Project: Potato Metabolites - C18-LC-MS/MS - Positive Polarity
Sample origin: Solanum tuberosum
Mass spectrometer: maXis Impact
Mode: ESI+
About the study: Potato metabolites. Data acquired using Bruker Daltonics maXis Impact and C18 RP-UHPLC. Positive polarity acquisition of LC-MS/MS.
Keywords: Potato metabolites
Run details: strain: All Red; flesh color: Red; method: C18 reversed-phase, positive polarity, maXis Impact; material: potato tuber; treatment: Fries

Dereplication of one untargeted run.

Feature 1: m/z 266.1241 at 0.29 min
97.0287 [34] <C5H5O2+>
98.0596 [59] <C5H8NO+>
116.0705 [15] <C5H10NO2+>
122.0703 [17]
126.0539 [21] <C6H8NO2+>
127.0397 [19] <C6H7O3+>
128.0706 [63] <C6H10NO2+>
144.0645 [15] <C6H10NO3+>
164.0700 [18] <C9H10NO2+>
182.0824 [37] <C9H12NO3+ (loss of CH8O4)>
194.0820 [32] <C10H12NO3+ (loss of H8O4)>
212.0905 [19] <C10H14NO4+ (loss of 3 H2O)>
230.1027 [68] <C10H16NO5+ (loss of 2 H2O)>
248.1132 [100] <C10H18NO6+ (loss of H2O)>
Call: Likely formula C10H19NO7 ([M+H]+, ion C10H20NO7+). Class: Carboxylic acids and derivatives. Estimated probability 0.93.
Structure candidates for C10H19NO7 [M+H]+, most likely first: 1-[(3-carboxypropyl)amino]-1-deoxy-fructofuranose, O=C(O)CCCNCC1(O)OC(CO)C(O)C1O (0.30) | O=C(O)CCCNCC1(O)OCC(O)C(O)C1O (0.09) | O=C(O)CCCNC1C(O)OC(CO)C(O)C1O (0.06) | O=C(O)CCCNCC(=O)C(O)C(O)C(O)CO (0.04) | O=C(O)CCCNCC1OC(O)(CO)C(O)C1O (0.03) | other (0.48)

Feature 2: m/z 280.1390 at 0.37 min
114.0898 [10]
126.0891 [8]
130.0862 [16] <C6H12NO2+>
133.0312 [10]
150.0586 [10]
161.0683 [11]
180.1011 [11] <C10H14NO2+>
196.0963 [9] <C10H14NO3+ (loss of CH8O4)>
198.1128 [38] <C10H16NO3+ (loss of CH6O4)>
216.1234 [100] <C10H18NO4+ (loss of CH2O2 + H2O)>
217.1261 [10]
244.1188 [32] <C11H18NO5+ (loss of 2 H2O)>
245.1215 [9]
262.1277 [28] <C11H20NO6+ (loss of H2O)>
Call: Likely formula C11H21NO7 ([M+H]+, ion C11H22NO7+). Class: Carboxylic acids and derivatives. Estimated probability 0.96.
Structure candidates for C11H21NO7 [M+H]+, most likely first: CC(C)C(NCC(=O)C(O)C(O)C(O)CO)C(=O)O (0.22) | N-(1-Deoxy-1-fructosyl)valine, CC(C)C(NCC1(O)OC(CO)C(O)C1O)C(=O)O (0.20) | N-(1-deoxy-fructopyranos-1-yl)-valine betaine, CC(C)C(NCC1(O)OCC(O)C(O)C1O)C(=O)O (0.19) | CC(C)C(NC(C=O)C(O)C(O)C(O)CO)C(=O)O (0.08) | other (0.31)

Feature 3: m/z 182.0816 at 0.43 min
77.0382 [12] <C6H5+>
91.0544 [100] <C7H7+ (loss of C2H5NO3)>
92.0578 [11]
93.0553 [12]
94.0646 [23] <C6H8N+ (loss of C3H4O3)>
95.0494 [53] <C6H7O+ (loss of C3H5NO2)>
107.0498 [15] <C7H7O+ (loss of C2H5NO2)>
118.0641 [19]
119.0490 [72] <C8H7O+ (loss of CH5NO2)>
122.0594 [29]
123.0435 [66] <C7H7O2+ (loss of C2H5NO)>
123.0886 [12]
136.0752 [64] <C8H10NO+ (loss of CH2O2)>
137.0795 [15]
Call: Formula C9H11NO3, ion [M+H]+. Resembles Tyrosine (NC(Cc1ccc(O)cc1)C(=O)O) but not peak for peak; possibly an isomer.

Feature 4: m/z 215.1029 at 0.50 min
94.0648 [19] <C6H8N+>
106.0652 [59] <C7H8N+>
108.0443 [54] <C6H6NO+>
118.0648 [26] <C8H8N+ (loss of CH7NO4)>
120.0436 [100] <C7H6NO+ (loss of C2H9NO3)>
122.0238 [20] <C6H4NO2+ (loss of C3H11NO2)>
123.0549 [29] <C6H7N2O+ (loss of C3H8O3)>
123.0909 [49] <C7H11N2+ (loss of C2H4O4)>
124.0385 [74] <C6H6NO2+ (loss of C3H9NO2)>
124.0965 [18]
133.0509 [29] <C8H7NO+•>
134.0597 [89] <C8H8NO+ (loss of CH7NO3)>
137.1072 [45] <C8H13N2+ (loss of CH2O4)>
179.1175 [23]
Call: Likely formula C9H14N2O4 ([M+H]+, ion C9H15N2O4+). Estimated probability 0.97.

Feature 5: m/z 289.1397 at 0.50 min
133.0753 [39] <C8H9N2+>
145.0752 [38] <C9H9N2+>
147.0914 [51] <C9H11N2+>
161.1073 [35] <C10H13N2+>
163.0867 [48] <C9H11N2O+>
175.0871 [100] <C10H11N2O+>
189.1025 [66] <C11H13N2O+>
193.0969 [34] <C10H13N2O2+ (loss of C2H8O4)>
205.0965 [40] <C11H13N2O2+ (loss of CH8O4)>
217.0970 [67] <C12H13N2O2+ (loss of H8O4)>
235.1080 [36] <C12H15N2O3+ (loss of 3 H2O)>
253.1176 [25] <C12H17N2O4+ (loss of 2 H2O)>
271.1281 [54] <C12H19N2O5+ (loss of H2O)>
289.1394 [49] <C12H21N2O6+ (precursor)>
Call: Likely formula C12H20N2O6 ([M+H]+, ion C12H21N2O6+). Class: Diazines. Estimated probability 1.00.
Structure candidates for C12H20N2O6 [M+H]+, most likely first: 4-[6-(2,3,4-trihydroxybutyl)pyrazin-2-yl]butane-1,2,3-triol, OCC(O)C(O)Cc1cncc(CC(O)C(O)CO)n1 (0.09) | 4-[5-(2,3,4-trihydroxybutyl)pyrazin-2-yl]butane-1,2,3-triol, OCC(O)C(O)Cc1cnc(CC(O)C(O)CO)cn1 (in silico) (0.06) | other (0.85)

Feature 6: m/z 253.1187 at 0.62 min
109.0754 [56] <C6H9N2+>
144.0682 [35] <C9H8N2+•>
145.0755 [100] <C9H9N2+>
146.0846 [66] <C9H10N2+•>
147.0900 [30]
157.0758 [29] <C10H9N2+ (loss of C2H8O4)>
158.0835 [30] <C10H10N2+•>
165.1390 [31] <C10H17N2+ (loss of C2O4)>
171.0904 [32] <C11H11N2+ (loss of CH6O4)>
175.0877 [47] <C10H11N2O+ (loss of C2H6O3)>
187.0871 [30] <C11H11N2O+ (loss of CH6O3)>
199.1054 [29]
217.0979 [53] <C12H13N2O2+ (loss of 2 H2O)>
235.1078 [68] <C12H15N2O3+ (loss of H2O)>
Call: Tentative composition C12H17N2O4+. Estimated probability 0.79.

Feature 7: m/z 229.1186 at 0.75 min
120.0686 [30] <C7H8N2+•>
121.0762 [68] <C7H9N2+>
122.0818 [31]
133.0758 [79] <C8H9N2+ (loss of C2H8O4)>
139.0858 [37] <C7H11N2O+ (loss of C3H6O3)>
145.0755 [59] <C9H9N2+ (loss of CH8O4)>
147.0924 [100] <C9H11N2+ (loss of CH6O4)>
151.0865 [29] <C8H11N2O+ (loss of C2H6O3)>
151.1226 [65] <C9H15N2+ (loss of CH2O4)>
163.0860 [42] <C9H11N2O+ (loss of CH6O3)>
175.0859 [79] <C10H11N2O+ (loss of 3 H2O)>
193.0972 [37] <C10H13N2O2+ (loss of 2 H2O)>
193.1337 [30]
227.1416 [45]
Call: Likely formula C10H16N2O4 ([M+H]+, ion C10H17N2O4+). Class: Diazines. Estimated probability 0.96.

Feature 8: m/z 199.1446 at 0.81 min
94.0653 [13] <C6H8N+>
109.0761 [45] <C6H9N2+ (loss of C4H10O2)>
123.0911 [53] <C7H11N2+ (loss of C3H8O2)>
124.0991 [100]
137.1070 [30] <C8H13N2+ (loss of C2H6O2)>
139.0863 [14] <C7H11N2O+ (loss of C3H8O)>
147.0918 [27] <C9H11N2+ (loss of CH8O2)>
148.0985 [16] <C9H12N2+•>
163.1226 [25] <C10H15N2+ (loss of 2 H2O)>
165.1019 [27] <C9H13N2O+ (loss of CH6O)>
166.1095 [16] <C9H14N2O+•>
181.1338 [80] <C10H17N2O+ (loss of H2O)>
182.1374 [12]
199.1443 [25] <C10H19N2O2+ (precursor)>
Call: Ion formula C10H19N2O2+; adduct and structure open. Estimated probability 0.99.

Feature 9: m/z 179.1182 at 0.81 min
95.0590 [5]
109.0757 [9] <C6H9N2+ (loss of C4H6O)>
120.0669 [8] <C7H8N2+•>
121.0756 [4] <C7H9N2+ (loss of C3H6O)>
133.0758 [75] <C8H9N2+ (loss of C2H6O)>
134.0798 [5]
135.0935 [5]
145.0784 [4]
146.0825 [16] <C9H10N2+•>
159.0914 [20]
160.0893 [9]
161.1070 [36] <C10H13N2+ (loss of H2O)>
162.1098 [8]
179.1177 [100] <C10H15N2O+ (precursor)>
Call: Ion formula C10H15N2O+; adduct and structure open. Estimated probability 0.99.

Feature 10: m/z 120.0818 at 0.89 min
77.0389 [15] <C6H5+ (loss of C2H5N)>
78.0552 [5]
80.0494 [5] <C5H6N+ (loss of C3H4)>
91.0543 [63] <C7H7+ (loss of CH3N)>
92.0570 [11]
93.0572 [8]
102.0455 [30] <C8H6+•>
102.0688 [4]
103.0546 [100] <C8H7+ (loss of NH3)>
103.1020 [4]
104.0573 [22]
105.0539 [4]
118.0662 [19]
120.0815 [23] <C8H10N+ (precursor)>
Call: Ion formula C8H10N+; adduct and structure open. Estimated probability 1.00.

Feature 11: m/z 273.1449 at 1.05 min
121.0760 [48] <C7H9N2+>
132.0675 [36] <C8H8N2+•>
133.0749 [58] <C8H9N2+>
134.0826 [45] <C8H10N2+•>
135.0910 [44] <C8H11N2+>
145.0751 [69] <C9H9N2+>
147.0907 [100] <C9H11N2+>
159.0918 [48] <C10H11N2+>
175.0867 [78] <C10H11N2O+ (loss of C2H10O4)>
177.1017 [59] <C10H13N2O+ (loss of C2H8O4)>
187.0864 [39] <C11H11N2O+ (loss of CH10O4)>
189.1030 [74] <C11H13N2O+ (loss of CH8O4)>
219.1134 [72] <C12H15N2O2+ (loss of 3 H2O)>
255.1334 [41] <C12H19N2O4+ (loss of H2O)>
Call: Likely formula C12H20N2O5 ([M+H]+, ion C12H21N2O5+). Class: Diazines. Estimated probability 0.97.
Structure candidates for C12H20N2O5 [M+H]+, most likely first: 4-[5-(3,4-dihydroxybutyl)pyrazin-2-yl]butane-1,2,3-triol, OCC(O)CCc1cnc(CC(O)C(O)CO)cn1 (0.18) | other (0.82)

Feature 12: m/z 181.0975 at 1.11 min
94.0659 [15] <C6H8N+ (loss of C3H5NO2)>
97.9678 [10]
105.0470 [10]
107.0602 [16] <C6H7N2+ (loss of C3H6O2)>
108.0660 [13]
109.0760 [18] <C6H9N2+ (loss of C3H4O2)>
121.0765 [23] <C7H9N2+ (loss of C2H4O2)>
123.0894 [11]
130.0715 [10]
135.0913 [100] <C8H11N2+ (loss of CH2O2)>
136.0971 [19]
137.1087 [11]
162.1140 [10]
163.1212 [19]
Call: Ion formula C9H13N2O2+; adduct and structure open. Estimated probability 0.96.

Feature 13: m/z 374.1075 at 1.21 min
106.0298 [12] <C6H4NO+>
113.0215 [18]
124.0392 [86] <C6H6NO2+>
141.0168 [14]
162.0955 [12]
164.0693 [10] <C9H10NO2+>
165.1027 [9]
180.0659 [21] <C9H10NO3+>
197.1280 [9]
198.0757 [100] <C9H12NO4+>
245.1168 [10]
246.1193 [9]
317.1828 [14]
321.1491 [9]
Call: Ion formula C15H20NO10+; adduct and structure open. Class: Organooxygen compounds. Estimated probability 0.90.

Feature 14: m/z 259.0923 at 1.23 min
106.0285 [19] <C6H4NO+>
132.0437 [45] <C8H6NO+>
134.0226 [25] <C7H4NO2+>
146.0244 [29]
148.0376 [38]
158.0224 [19]
160.0388 [81] <C9H6NO2+ (loss of CH9NO4)>
162.0519 [20]
164.0346 [72] <C8H6NO3+ (loss of C2H9NO3)>
178.0135 [20]
178.0490 [85] <C9H8NO3+ (loss of CH7NO3)>
188.0345 [48] <C10H6NO3+ (loss of H9NO3)>
206.0451 [100] <C10H8NO4+ (loss of 2 H2O + NH3)>
222.0388 [22]
Call: Ion formula C10H15N2O6+; adduct and structure open. Estimated probability 0.99.

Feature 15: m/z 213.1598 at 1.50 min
109.0747 [35] <C6H9N2+>
121.0740 [22]
122.0837 [32] <C7H10N2+•>
137.1071 [42] <C8H13N2+ (loss of C3H8O2)>
138.1150 [58]
139.0846 [26]
147.0919 [56] <C9H11N2+ (loss of C2H10O2)>
148.0979 [19]
165.1032 [57] <C9H13N2O+ (loss of C2H8O)>
166.1106 [33] <C9H14N2O+•>
177.1376 [26] <C11H17N2+ (loss of 2 H2O)>
195.1485 [100] <C11H19N2O+ (loss of H2O)>
196.1505 [23]
213.1606 [39] <C11H21N2O2+ (precursor)>
Call: Ion formula C11H21N2O2+; adduct and structure open. Class: Azoles. Estimated probability 0.99.

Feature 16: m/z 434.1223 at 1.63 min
116.0173 [24] <C4H6NOS+>
127.0385 [94] <C6H7O3+>
128.0435 [15]
130.0482 [18]
144.0109 [26] <C5H6NO2S+>
159.0117 [15] <C6H7O3S+>
162.0234 [100] <C8H6N2S+•>
170.0268 [12] <C7H8NO2S+>
179.0478 [54]
187.0543 [22]
215.0485 [14]
233.0586 [33]
291.0639 [18] <C10H15N2O6S+>
308.0963 [15]
Call: Likely formula C16H23N3O9S ([M+H]+, ion C16H24N3O9S+). Estimated probability 0.92.

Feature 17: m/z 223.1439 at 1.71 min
91.0605 [7]
96.0683 [15]
109.0398 [7] <C5H5N2O+>
121.0755 [14] <C7H9N2+>
122.0948 [10]
123.0539 [18]
135.0932 [6]
137.1061 [100] <C8H13N2+ (loss of C4H6O2)>
147.0607 [9]
165.1019 [15] <C9H13N2O+ (loss of C3H6O)>
179.1127 [6]
205.1310 [8]
206.1346 [9]
223.1426 [75] <C12H19N2O2+ (precursor)>
Call: Ion formula C12H19N2O2+; adduct and structure open. Estimated probability 0.92.

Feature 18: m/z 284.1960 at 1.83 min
133.0755 [46] <C8H9N2+>
134.0828 [61] <C8H10N2+•>
147.0915 [73] <C9H11N2+>
162.1142 [42] <C10H14N2+•>
177.1015 [46]
177.1372 [100] <C11H17N2+>
180.0648 [42]
189.1381 [88] <C12H17N2+ (loss of C2H9NO3)>
201.1381 [90] <C13H17N2+ (loss of CH9NO3)>
208.0599 [59]
218.1649 [82] <C13H20N3+ (loss of CH6O3)>
230.1642 [40] <C14H20N3+ (loss of 3 H2O)>
231.1498 [91] <C14H19N2O+ (loss of 2 H2O + NH3)>
249.1582 [62] <C14H21N2O2+ (loss of H2O + NH3)>
Call: Likely formula C14H25N3O3 ([M+H]+, ion C14H26N3O3+). Class: Diazines. Estimated probability 0.91.

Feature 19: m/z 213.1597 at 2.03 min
95.0596 [28] <C5H7N2+>
122.0831 [47] <C7H10N2+•>
126.0540 [22] <C6H8NO2+ (loss of C5H13N)>
133.0743 [32]
137.0699 [16]
137.1057 [28]
138.1158 [73]
149.1077 [22] <C9H13N2+ (loss of C2H8O2)>
151.1236 [24] <C9H15N2+ (loss of C2H6O2)>
152.0942 [19] <C8H12N2O+•>
177.1391 [38] <C11H17N2+ (loss of 2 H2O)>
195.1496 [100] <C11H19N2O+ (loss of H2O)>
196.1519 [20]
213.1602 [35] <C11H21N2O2+ (precursor)>
Call: Ion formula C11H21N2O2+; adduct and structure open. Estimated probability 1.00.

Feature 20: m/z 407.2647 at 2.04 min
100.0767 [34] <C5H10NO+>
101.0759 [9]
123.0460 [10]
129.1386 [9] <C7H17N2+>
133.0785 [8]
163.0401 [52] <C9H7O3+>
171.1497 [33] <C9H19N2O+>
172.1507 [12]
220.0963 [100] <C12H14NO3+>
221.0987 [17]
235.1128 [9]
291.1702 [38] <C16H23N2O3+>
392.1796 [9]
405.1818 [13]
Call: Likely formula C21H34N4O4 ([M+H]+, ion C21H35N4O4+). Estimated probability 0.92.

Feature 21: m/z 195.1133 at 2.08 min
93.0572 [22] <C6H7N+•>
94.0650 [20] <C6H8N+>
108.0676 [43] <C6H8N2+•>
109.0755 [60] <C6H9N2+ (loss of C4H6O2)>
121.0753 [67] <C7H9N2+ (loss of C3H6O2)>
122.0833 [24] <C7H10N2+•>
125.0467 [26] <C6H7NO2+•>
133.0761 [12] <C8H9N2+ (loss of C2H6O2)>
135.0908 [16] <C8H11N2+ (loss of C2H4O2)>
149.1059 [17]
159.0898 [20]
177.1017 [90] <C10H13N2O+ (loss of H2O)>
178.1059 [13]
195.1128 [100] <C10H15N2O2+ (precursor)>
Call: Likely formula C10H14N2O2 ([M+H]+, ion C10H15N2O2+). Class: Carboxylic acids and derivatives. Estimated probability 0.99.

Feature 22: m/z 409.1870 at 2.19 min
118.0648 [2]
132.0797 [2]
144.0808 [5] <C10H10N+>
146.0597 [27] <C9H8NO+>
147.0627 [2]
159.0916 [5] <C10H11N2+>
170.0609 [2]
188.0713 [100] <C11H10NO2+>
189.0737 [10]
205.0974 [14] <C11H13N2O2+>
206.0994 [2]
Call: Ion formula C22H25N4O4+; adduct and structure open. Class: Indoles and derivatives. Estimated probability 0.99.
Structure candidates for C11H12N2O2 [2M+H]+, most likely first: Tryptophan, NC(Cc1c[nH]c2ccccc12)C(=O)O (0.30) | other (0.70)

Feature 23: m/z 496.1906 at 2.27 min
118.0653 [3]
132.0844 [3]
142.0628 [4]
144.0814 [7] <C10H10N+>
146.0604 [17] <C9H8NO+>
147.0627 [6]
159.0922 [9] <C10H11N2+>
170.0589 [4]
188.0708 [100] <C11H10NO2+>
189.0746 [14]
205.0965 [16] <C11H13N2O2+>
206.1020 [4]
261.0514 [3]
284.2005 [2]
Call: Ion formula C22H30N3O10+; adduct and structure open. Class: Carboxylic acids and derivatives. Estimated probability 0.91.

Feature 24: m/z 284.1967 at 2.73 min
107.0612 [10] <C6H7N2+>
123.0916 [7] <C7H11N2+>
133.0766 [14] <C8H9N2+>
135.0558 [11] <C7H7N2O+>
151.0870 [23] <C8H11N2O+>
165.1001 [6]
175.0887 [18]
193.0979 [54]
203.1156 [8]
211.1078 [22] <C10H15N2O3+ (loss of C4H11N)>
249.1595 [19] <C14H21N2O2+ (loss of H2O + NH3)>
267.1695 [100] <C14H23N2O3+ (loss of NH3)>
268.1728 [14]
284.1951 [33] <C14H26N3O3+ (precursor)>
Call: Ion formula C14H26N3O3+; adduct and structure open. Estimated probability 0.93.

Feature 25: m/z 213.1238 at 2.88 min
108.0676 [33] <C6H8N2+•>
120.0678 [18] <C7H8N2+•>
121.0751 [20] <C7H9N2+ (loss of C3H8O3)>
122.0833 [40] <C7H10N2+•>
123.0912 [89] <C7H11N2+ (loss of C3H6O3)>
134.0848 [43] <C8H10N2+•>
135.0910 [56] <C8H11N2+ (loss of C2H6O3)>
136.0965 [17]
147.0923 [80] <C9H11N2+ (loss of CH6O3)>
149.0759 [18]
149.1061 [100] <C9H13N2+ (loss of CH2O2 + H2O)>
150.1122 [22]
159.0930 [21]
177.1026 [52] <C10H13N2O+ (loss of 2 H2O)>
Call: Likely formula C10H16N2O3 ([M+H]+, ion C10H17N2O3+). Class: Diazines. Estimated probability 0.95.
Structure candidates for C10H16N2O3 [M+H]+, most likely first: 4-(5,6-dimethylpyrazin-2-yl)butane-1,2,3-triol, Cc1ncc(CC(O)C(O)CO)nc1C (0.11) | Cc1cnc(C)c(CC(O)C(O)CO)n1 (in silico) (0.06) | Cc1cnc(CC(O)C(O)CO)c(C)n1 (in silico) (0.03) | other (0.80)

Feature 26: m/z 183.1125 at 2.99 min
107.0599 [20] <C6H7N2+ (loss of C3H8O2)>
108.0682 [52] <C6H8N2+•>
109.0751 [69] <C6H9N2+ (loss of C3H6O2)>
113.9647 [15]
120.0829 [21]
121.0768 [34] <C7H9N2+ (loss of C2H6O2)>
122.0795 [15]
131.0592 [32] <C8H7N2+ (loss of CH8O2)>
132.0678 [100] <C8H8N2+•>
133.0726 [27]
145.0750 [27]
146.0865 [24]
147.0915 [56] <C9H11N2+ (loss of 2 H2O)>
165.1021 [30] <C9H13N2O+ (loss of H2O)>
Call: Likely formula C9H14N2O2 ([M+H]+, ion C9H15N2O2+). Class: Diazines. Estimated probability 0.93.

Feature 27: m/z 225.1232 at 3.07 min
87.0470 [6]
105.0380 [8]
107.0599 [5] <C6H7N2+>
118.0534 [6]
132.0665 [6] <C5H10NO3+ (loss of C6H7N)>
136.0761 [5] <C8H10NO+ (loss of C3H7NO2)>
141.0470 [5]
144.0807 [10] <C10H10N+ (loss of CH7NO3)>
147.0893 [12]
161.1068 [100] <C10H13N2+ (loss of CH2O2 + H2O)>
162.1107 [12]
178.1002 [7]
207.1122 [31] <C11H15N2O2+ (loss of H2O)>
208.1167 [6]
Call: Likely formula C11H16N2O3 ([M+H]+, ion C11H17N2O3+). Estimated probability 0.93.

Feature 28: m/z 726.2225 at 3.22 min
104.0736 [2]
135.0431 [3]
145.0277 [1]
145.0562 [1]
163.0390 [100] <C9H7O3+>
164.0424 [12]
165.0449 [1]
193.0737 [1]
355.1015 [11] <C16H19O9+>
356.1035 [2]
357.1161 [1]
377.0867 [2]
429.0619 [1]
622.0328 [3]
Call: Likely formula C32H36O18 ([M+NH4]+, ion C32H40NO18+). Class: Organooxygen compounds. Estimated probability 0.94.

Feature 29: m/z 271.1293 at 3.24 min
119.0598 [20] <C7H7N2+>
133.0762 [35] <C8H9N2+>
134.0831 [26] <C8H10N2+•>
135.0909 [47] <C8H11N2+>
147.0919 [77] <C9H11N2+>
159.0916 [45] <C10H11N2+>
161.1071 [63] <C10H13N2+>
163.0865 [35] <C9H11N2O+>
171.0917 [21] <C11H11N2+>
175.0901 [20]
189.1027 [100] <C11H13N2O+ (loss of CH6O4)>
190.1051 [22]
207.1131 [71] <C11H15N2O2+ (loss of CH2O2 + H2O)>
235.1087 [40] <C12H15N2O3+ (loss of 2 H2O)>
Call: Likely formula C12H18N2O5 ([M+H]+, ion C12H19N2O5+). Estimated probability 0.94.

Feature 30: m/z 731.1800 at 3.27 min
145.0270 [7] <C7H6NaO2+>
163.0387 [37] <C9H7O3+>
164.0405 [18]
165.0402 [4] <C5H9O6+>
185.0195 [11] <C9H6NaO3+>
186.0245 [4]
197.0411 [7] <C7H10NaO5+>
215.0538 [18]
355.0984 [3]
359.0712 [5]
377.0844 [100]
378.0867 [15]
379.0884 [6]
449.6818 [3]
Call: Ion formula C32H36NaO18+; adduct and structure open. Class: Organooxygen compounds. Estimated probability 1.00.
